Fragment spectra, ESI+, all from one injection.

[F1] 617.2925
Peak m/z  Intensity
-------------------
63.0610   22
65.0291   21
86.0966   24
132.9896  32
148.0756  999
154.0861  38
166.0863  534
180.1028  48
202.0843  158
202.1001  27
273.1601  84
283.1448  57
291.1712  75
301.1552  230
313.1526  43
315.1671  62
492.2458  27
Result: Unassigned. tR 4.2 min.

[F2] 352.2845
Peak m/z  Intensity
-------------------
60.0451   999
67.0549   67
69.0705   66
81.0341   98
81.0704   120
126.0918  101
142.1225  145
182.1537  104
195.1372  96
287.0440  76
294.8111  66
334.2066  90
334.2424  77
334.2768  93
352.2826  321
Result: Composition C21H38NO3+; not identified further. Likely class: Carboxylic acids and derivatives. Confidence 0.99. tR 4.0 min.
Assigned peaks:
- 60.0451 = C2H6NO+
- 67.0549 = C5H7+
- 69.0705 = C5H9+
- 81.0341 = C5H5O+
- 81.0704 = C6H9+
- 126.0918 = C7H12NO+
- 142.1225 = C8H16NO+
- 182.1537 = C11H20NO+
- 352.2826 = C21H38NO3+ precursor

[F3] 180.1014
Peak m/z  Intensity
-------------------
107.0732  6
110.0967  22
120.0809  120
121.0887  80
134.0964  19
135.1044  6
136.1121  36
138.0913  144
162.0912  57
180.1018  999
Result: Composition C10H14NO2+; not identified further. Confidence 0.99. tR 4.4 min.
Assigned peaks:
- 110.0967 = C7H12N+
- 120.0809 = C8H10N+
- 121.0887 = C8H11N+•
- 134.0964 = C9H12N+
- 136.1121 = C9H14N+
- 138.0913 = C8H12NO+
- 162.0912 = C10H12NO+
- 180.1018 = C10H14NO2+ precursor

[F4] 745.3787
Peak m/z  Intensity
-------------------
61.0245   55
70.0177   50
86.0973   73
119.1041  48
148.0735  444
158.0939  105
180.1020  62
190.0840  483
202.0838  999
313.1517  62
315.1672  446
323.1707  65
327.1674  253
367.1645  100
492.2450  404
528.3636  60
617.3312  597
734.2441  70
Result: No annotation. tR 4.0 min.

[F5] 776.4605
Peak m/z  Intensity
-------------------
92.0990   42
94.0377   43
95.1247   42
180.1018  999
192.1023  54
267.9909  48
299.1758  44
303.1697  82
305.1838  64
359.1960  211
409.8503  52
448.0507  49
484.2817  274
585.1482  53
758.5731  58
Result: No annotation. tR 4.4 min.

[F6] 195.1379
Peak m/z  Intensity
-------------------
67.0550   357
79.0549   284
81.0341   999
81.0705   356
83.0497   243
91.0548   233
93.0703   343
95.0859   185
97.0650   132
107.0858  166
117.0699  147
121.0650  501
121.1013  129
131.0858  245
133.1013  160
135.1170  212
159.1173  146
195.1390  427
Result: Composition C12H19O2+; not identified further. Confidence 1.00. tR 4.4 min.
Assigned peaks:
- 67.0550 = C5H7+
- 79.0549 = C6H7+
- 81.0341 = C5H5O+
- 81.0705 = C6H9+
- 83.0497 = C5H7O+
- 91.0548 = C7H7+
- 93.0703 = C7H9+
- 95.0859 = C7H11+
- 97.0650 = C6H9O+
- 107.0858 = C8H11+
- 117.0699 = C9H9+
- 121.0650 = C8H9O+
- 121.1013 = C9H13+
- 131.0858 = C10H11+
- 133.1013 = C10H13+
- 135.1170 = C10H15+
- 159.1173 = C12H15+
- 195.1390 = C12H19O2+ precursor

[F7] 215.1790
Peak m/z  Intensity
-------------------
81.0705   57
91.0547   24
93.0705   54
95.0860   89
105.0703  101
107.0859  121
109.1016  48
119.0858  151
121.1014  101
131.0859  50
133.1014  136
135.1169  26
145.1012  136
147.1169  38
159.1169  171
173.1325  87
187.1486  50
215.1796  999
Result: Composition C16H23+; not identified further. Confidence 1.00. tR 4.6 min.
Assigned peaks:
- 81.0705 = C6H9+
- 91.0547 = C7H7+
- 93.0705 = C7H9+
- 95.0860 = C7H11+
- 105.0703 = C8H9+
- 107.0859 = C8H11+
- 109.1016 = C8H13+
- 119.0858 = C9H11+
- 121.1014 = C9H13+
- 131.0859 = C10H11+
- 133.1014 = C10H13+
- 135.1169 = C10H15+
- 145.1012 = C11H13+
- 147.1169 = C11H15+
- 159.1169 = C12H15+
- 173.1325 = C13H17+
- 187.1486 = C14H19+
- 215.1796 = C16H23+ precursor

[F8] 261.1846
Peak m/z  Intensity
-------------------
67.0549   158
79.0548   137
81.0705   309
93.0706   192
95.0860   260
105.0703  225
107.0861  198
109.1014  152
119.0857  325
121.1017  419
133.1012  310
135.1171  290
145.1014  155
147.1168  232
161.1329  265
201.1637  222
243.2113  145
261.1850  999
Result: Composition C17H25O2+; not identified further. Confidence 1.00. tR 4.6 min.
Assigned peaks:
- 67.0549 = C5H7+
- 79.0548 = C6H7+
- 81.0705 = C6H9+
- 93.0706 = C7H9+
- 95.0860 = C7H11+
- 105.0703 = C8H9+
- 107.0861 = C8H11+
- 109.1014 = C8H13+
- 119.0857 = C9H11+
- 121.1017 = C9H13+
- 133.1012 = C10H13+
- 135.1171 = C10H15+
- 145.1014 = C11H13+
- 147.1168 = C11H15+
- 161.1329 = C12H17+
- 201.1637 = C15H21+
- 261.1850 = C17H25O2+ precursor

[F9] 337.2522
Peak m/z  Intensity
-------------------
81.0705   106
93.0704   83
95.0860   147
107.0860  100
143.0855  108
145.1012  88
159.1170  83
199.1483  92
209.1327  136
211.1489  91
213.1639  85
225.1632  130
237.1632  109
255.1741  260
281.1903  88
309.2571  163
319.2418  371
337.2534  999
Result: Composition C24H33O+; not identified further. Confidence 0.90. tR 4.5 min.
Assigned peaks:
- 81.0705 = C6H9+
- 93.0704 = C7H9+
- 95.0860 = C7H11+
- 107.0860 = C8H11+
- 143.0855 = C11H11+
- 145.1012 = C11H13+
- 159.1170 = C12H15+
- 199.1483 = C15H19+
- 209.1327 = C16H17+
- 211.1489 = C16H19+
- 213.1639 = C16H21+
- 225.1632 = C17H21+
- 237.1632 = C18H21+
- 255.1741 = C18H23O+
- 281.1903 = C20H25O+
- 309.2571 = C23H33+
- 319.2418 = C24H31+
- 337.2534 = C24H33O+ precursor

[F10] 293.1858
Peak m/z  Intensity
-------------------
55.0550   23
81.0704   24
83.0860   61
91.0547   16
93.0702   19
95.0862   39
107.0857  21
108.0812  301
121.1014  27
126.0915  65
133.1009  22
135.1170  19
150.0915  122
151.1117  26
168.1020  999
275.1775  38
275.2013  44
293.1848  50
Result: Composition C16H25N2O3+; not identified further. Confidence 0.98. tR 4.1 min.
Assigned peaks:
- 83.0860 = C6H11+
- 108.0812 = C7H10N+
- 126.0915 = C7H12NO+
- 150.0915 = C9H12NO+
- 168.1020 = C9H14NO2+
- 293.1848 = C16H25N2O3+ precursor

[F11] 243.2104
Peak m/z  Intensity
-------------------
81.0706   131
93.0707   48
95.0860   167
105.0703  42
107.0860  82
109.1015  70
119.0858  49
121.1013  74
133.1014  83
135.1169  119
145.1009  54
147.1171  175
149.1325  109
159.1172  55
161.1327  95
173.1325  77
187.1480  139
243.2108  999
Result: Composition C18H27+; not identified further. Confidence 1.00. tR 4.6 min.
Assigned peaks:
- 81.0706 = C6H9+
- 93.0707 = C7H9+
- 95.0860 = C7H11+
- 105.0703 = C8H9+
- 107.0860 = C8H11+
- 109.1015 = C8H13+
- 119.0858 = C9H11+
- 121.1013 = C9H13+
- 133.1014 = C10H13+
- 135.1169 = C10H15+
- 145.1009 = C11H13+
- 147.1171 = C11H15+
- 149.1325 = C11H17+
- 159.1172 = C12H15+
- 161.1327 = C12H17+
- 173.1325 = C13H17+
- 187.1480 = C14H19+
- 243.2108 = C18H27+ precursor

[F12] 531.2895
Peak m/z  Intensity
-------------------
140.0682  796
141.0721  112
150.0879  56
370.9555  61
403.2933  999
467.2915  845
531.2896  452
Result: No annotation. tR 4.6 min.

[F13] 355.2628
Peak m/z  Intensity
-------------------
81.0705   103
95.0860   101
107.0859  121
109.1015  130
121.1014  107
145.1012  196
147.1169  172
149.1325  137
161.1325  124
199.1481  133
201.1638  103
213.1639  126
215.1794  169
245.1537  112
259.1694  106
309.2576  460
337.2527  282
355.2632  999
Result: Composition C24H35O2+; not identified further. Likely class: Steroids and steroid derivatives. Possibly formed in the source. Confidence 1.00. tR 4.5 min.
Assigned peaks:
- 81.0705 = C6H9+
- 95.0860 = C7H11+
- 107.0859 = C8H11+
- 109.1015 = C8H13+
- 121.1014 = C9H13+
- 145.1012 = C11H13+
- 147.1169 = C11H15+
- 149.1325 = C11H17+
- 161.1325 = C12H17+
- 199.1481 = C15H19+
- 201.1638 = C15H21+
- 213.1639 = C16H21+
- 215.1794 = C16H23+
- 245.1537 = C16H21O2+
- 259.1694 = C17H23O2+
- 309.2576 = C23H33+
- 337.2527 = C24H33O+
- 355.2632 = C24H35O2+ precursor

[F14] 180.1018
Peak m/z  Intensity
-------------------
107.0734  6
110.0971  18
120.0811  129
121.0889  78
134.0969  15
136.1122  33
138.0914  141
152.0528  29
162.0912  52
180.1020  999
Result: Composition C10H14NO2+; not identified further. Confidence 0.99. tR 4.2 min.
Assigned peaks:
- 110.0971 = C7H12N+
- 120.0811 = C8H10N+
- 121.0889 = C8H11N+•
- 134.0969 = C9H12N+
- 136.1122 = C9H14N+
- 138.0914 = C8H12NO+
- 162.0912 = C10H12NO+
- 180.1020 = C10H14NO2+ precursor

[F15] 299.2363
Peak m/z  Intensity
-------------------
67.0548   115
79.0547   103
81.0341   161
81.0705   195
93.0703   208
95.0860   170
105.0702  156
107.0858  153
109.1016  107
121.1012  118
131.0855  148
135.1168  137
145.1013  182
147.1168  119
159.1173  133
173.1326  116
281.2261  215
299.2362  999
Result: Composition C21H31O+; not identified further. Confidence 1.00. tR 4.5 min.
Assigned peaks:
- 67.0548 = C5H7+
- 79.0547 = C6H7+
- 81.0341 = C5H5O+
- 81.0705 = C6H9+
- 93.0703 = C7H9+
- 95.0860 = C7H11+
- 105.0702 = C8H9+
- 107.0858 = C8H11+
- 109.1016 = C8H13+
- 121.1012 = C9H13+
- 131.0855 = C10H11+
- 135.1168 = C10H15+
- 145.1013 = C11H13+
- 147.1168 = C11H15+
- 159.1173 = C12H15+
- 173.1326 = C13H17+
- 281.2261 = C21H29+
- 299.2362 = C21H31O+ precursor

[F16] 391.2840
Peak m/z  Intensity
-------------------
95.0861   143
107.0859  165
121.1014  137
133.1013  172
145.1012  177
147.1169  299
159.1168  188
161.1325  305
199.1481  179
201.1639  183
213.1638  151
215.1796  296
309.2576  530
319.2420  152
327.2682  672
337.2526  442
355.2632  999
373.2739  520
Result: [M+H]+, C24H38O4, CC12CCC(O)CC1CCC1C2CC(=O)C2(C)C(C(C)CCC(=O)O)CCC12, 12-Ketolithocholic acid [level 2] A positional isomer or stereoisomer could give the same spectrum. Belongs to Lipids and lipid-like molecules > Steroids and steroid derivatives. tR 4.5 min.
Assigned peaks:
- 95.0861 = C7H11+
- 107.0859 = C8H11+
- 121.1014 = C9H13+
- 133.1013 = C10H13+
- 145.1012 = C11H13+
- 147.1169 = C11H15+
- 159.1168 = C12H15+
- 161.1325 = C12H17+
- 199.1481 = C15H19+
- 201.1639 = C15H21+
- 213.1638 = C16H21+
- 215.1796 = C16H23+
- 309.2576 = C23H33+
- 319.2420 = C24H31+
- 327.2682 = C23H35O+
- 337.2526 = C24H33O+
- 355.2632 = C24H35O2+
- 373.2739 = C24H37O3+

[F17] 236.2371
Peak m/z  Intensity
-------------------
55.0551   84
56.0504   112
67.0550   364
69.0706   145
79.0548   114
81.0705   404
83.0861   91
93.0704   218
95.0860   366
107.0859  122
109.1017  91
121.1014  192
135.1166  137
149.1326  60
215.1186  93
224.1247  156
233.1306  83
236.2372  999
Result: Composition C16H30N+; not identified further. Confidence 0.99. tR 4.6 min.
Assigned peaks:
- 55.0551 = C4H7+
- 56.0504 = C3H6N+
- 67.0550 = C5H7+
- 69.0706 = C5H9+
- 79.0548 = C6H7+
- 81.0705 = C6H9+
- 83.0861 = C6H11+
- 93.0704 = C7H9+
- 95.0860 = C7H11+
- 107.0859 = C8H11+
- 109.1017 = C8H13+
- 121.1014 = C9H13+
- 135.1166 = C10H15+
- 149.1326 = C11H17+
- 236.2372 = C16H30N+ precursor

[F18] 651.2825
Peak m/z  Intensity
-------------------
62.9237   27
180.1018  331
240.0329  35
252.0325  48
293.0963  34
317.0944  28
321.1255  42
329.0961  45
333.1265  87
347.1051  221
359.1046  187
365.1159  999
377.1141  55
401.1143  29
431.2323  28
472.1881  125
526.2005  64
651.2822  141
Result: No confident match or formula. tR 4.4 min.

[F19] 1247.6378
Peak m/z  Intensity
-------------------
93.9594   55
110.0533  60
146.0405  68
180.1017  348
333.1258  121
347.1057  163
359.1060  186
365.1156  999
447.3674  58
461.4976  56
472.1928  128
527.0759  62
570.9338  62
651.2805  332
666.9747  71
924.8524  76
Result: Not annotated. tR 4.4 min.

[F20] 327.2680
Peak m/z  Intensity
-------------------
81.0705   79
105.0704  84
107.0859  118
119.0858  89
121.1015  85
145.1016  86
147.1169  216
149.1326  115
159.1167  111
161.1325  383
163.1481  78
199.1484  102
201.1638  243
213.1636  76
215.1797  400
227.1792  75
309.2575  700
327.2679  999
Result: Composition C23H35O+; not identified further. Likely class: Steroids and steroid derivatives. Confidence 1.00. tR 4.7 min.
Assigned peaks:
- 81.0705 = C6H9+
- 105.0704 = C8H9+
- 107.0859 = C8H11+
- 119.0858 = C9H11+
- 121.1015 = C9H13+
- 145.1016 = C11H13+
- 147.1169 = C11H15+
- 149.1326 = C11H17+
- 159.1167 = C12H15+
- 161.1325 = C12H17+
- 163.1481 = C12H19+
- 199.1484 = C15H19+
- 201.1638 = C15H21+
- 213.1636 = C16H21+
- 215.1797 = C16H23+
- 227.1792 = C17H23+
- 309.2575 = C23H33+
- 327.2679 = C23H35O+ precursor
Structure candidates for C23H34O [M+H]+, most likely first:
- C=C1C=CCC23CCC4C(CCC5CC(O)CCC54C)C2CCC13 (0.07)
- C#CC(C)C1CCC2C3CC=C4CC(O)CCC4(C)C3CCC12C (0.06)
- CC1CC(O)CC2CCC3=C4CCC5CCCCC5C4=CCC3C12 (0.03)
- not listed (0.84)

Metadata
Species: Homo sapiens
Instrument: Q Exactive
Study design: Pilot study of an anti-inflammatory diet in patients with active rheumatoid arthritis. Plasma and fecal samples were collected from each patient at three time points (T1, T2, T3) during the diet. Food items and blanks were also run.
Clinical group: rheumatoid arthritis
Extract: methanol-water (1:1)
Treatment: anti-inflammatory diet
Time: visit T3
Method: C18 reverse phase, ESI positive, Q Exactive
Material: feces
Project: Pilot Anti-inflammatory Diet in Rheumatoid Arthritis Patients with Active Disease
Keywords: rheumatoid arthritis, diet
